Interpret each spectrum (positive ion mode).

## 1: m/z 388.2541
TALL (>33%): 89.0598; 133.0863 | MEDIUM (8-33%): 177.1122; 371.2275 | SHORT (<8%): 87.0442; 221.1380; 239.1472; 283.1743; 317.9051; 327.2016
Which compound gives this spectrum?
Octaethylene glycol, OCCOCCOCCOCCOCCOCCOCCOCCO; C16H34O9, [M+NH4]+. No standard was run. Likely class: Organooxygen compounds. (p = 0.91).
Peaks:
  371.2275 C16H35O9+ (loss of NH3)
  327.2016 C14H31O8+ (piece *OCCOCCOCCOCCOCCOCCOCCO)
  177.1122 C8H17O4+ (piece *CCOCCOCCOCCO)
  133.0863 C6H13O3+ (piece *CCOCCOCCO)
  89.0598 C4H9O2+ (piece *CCOCCO)
Chance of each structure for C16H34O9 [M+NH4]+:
  Octaethylene glycol, OCCOCCOCCOCCOCCOCCOCCOCCO: 0.91
  not listed: 0.09

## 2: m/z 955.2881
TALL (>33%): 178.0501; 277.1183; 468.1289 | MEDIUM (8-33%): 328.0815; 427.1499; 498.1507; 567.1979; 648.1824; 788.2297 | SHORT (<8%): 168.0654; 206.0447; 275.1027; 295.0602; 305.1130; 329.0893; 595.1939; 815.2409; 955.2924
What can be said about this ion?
Unassigned.

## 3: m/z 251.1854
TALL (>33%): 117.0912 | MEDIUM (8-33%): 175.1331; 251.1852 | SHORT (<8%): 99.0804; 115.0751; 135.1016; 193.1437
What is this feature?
C12H27O5+; most likely C12H26O5 as [M+H]+. No structure assigned. Likely class: Organooxygen compounds. (p = 1.00).
Peaks:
  251.1852 C12H27O5+ (precursor)
  175.1331 C9H19O3+ (loss of C3H8O2)
  117.0912 C6H13O2+
  99.0804 C6H11O+
Chance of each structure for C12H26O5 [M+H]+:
  CC(O)COCC(C)OC(C)COCC(C)O: 0.29
  Tetrapropylene glycol, CC(O)COC(C)COC(C)COC(C)CO: 0.18
  CC(O)COC(C)COCC(C)OCC(C)O: 0.17
  1-[2-[2-(2-hydroxypropoxy)propoxy]propoxy]propan-2-ol, CC(O)COCC(C)OCC(C)OCC(C)O: 0.09
  3-[3-[3-(3-hydroxypropoxy)propoxy]propoxy]propan-1-ol, OCCCOCCCOCCCOCCCO: 0.09
  not listed: 0.18

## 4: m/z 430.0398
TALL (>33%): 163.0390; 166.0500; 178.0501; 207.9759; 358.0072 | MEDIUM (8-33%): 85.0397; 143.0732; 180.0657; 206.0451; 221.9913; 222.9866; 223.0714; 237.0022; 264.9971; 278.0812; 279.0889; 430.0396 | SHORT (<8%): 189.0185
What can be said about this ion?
C19H17BrN3O4+; most likely C19H16BrN3O4 as [M+H]+. No structure assigned. (p = 0.98).
Peaks:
  430.0396 C19H17BrN3O4+ (precursor)
  358.0072 C17H13BrNO3+ (loss of C2H4N2O)
  279.0889 C17H13NO3+•
  278.0812 C17H12NO3+
  264.9971 C11H10BrN2O+
  237.0022 C10H10BrN2+
  223.0714 C10H11N2O4+
  222.9866 C9H8BrN2+
  221.9913 C10H9BrN+
  207.9759 C9H7BrN+
  206.0451 C10H8NO4+
  180.0657 C9H10NO3+
  178.0501 C9H8NO3+
  166.0500 C8H8NO3+
  163.0390 C9H7O3+
  143.0732 C10H9N+•
  85.0397 C3H5N2O+

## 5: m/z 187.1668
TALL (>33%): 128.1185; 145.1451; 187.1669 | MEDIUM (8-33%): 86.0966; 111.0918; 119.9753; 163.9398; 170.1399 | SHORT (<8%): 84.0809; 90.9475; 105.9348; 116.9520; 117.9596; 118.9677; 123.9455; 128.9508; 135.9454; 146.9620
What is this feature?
C7H19N6+; most likely C7H18N6 as [M+H]+. No structure assigned. Likely class: Organonitrogen compounds. (p = 0.96).
Peaks:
  187.1669 C7H19N6+ (precursor)
  170.1399 C7H16N5+ (loss of NH3)
  145.1451 C6H17N4+ (loss of CH2N2)
  128.1185 C6H14N3+ (loss of CH5N3)
Chance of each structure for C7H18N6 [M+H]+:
  Audouine, N=C(N)NCCCCCNC(=N)N: 0.14
  not listed: 0.86

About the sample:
MS platform: Q Exactive
Preparation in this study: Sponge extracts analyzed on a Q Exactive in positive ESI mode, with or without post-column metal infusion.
Method: positive mode, no metal infusion
Material: sponge extract
Data set: 06102022 QE pos-mode
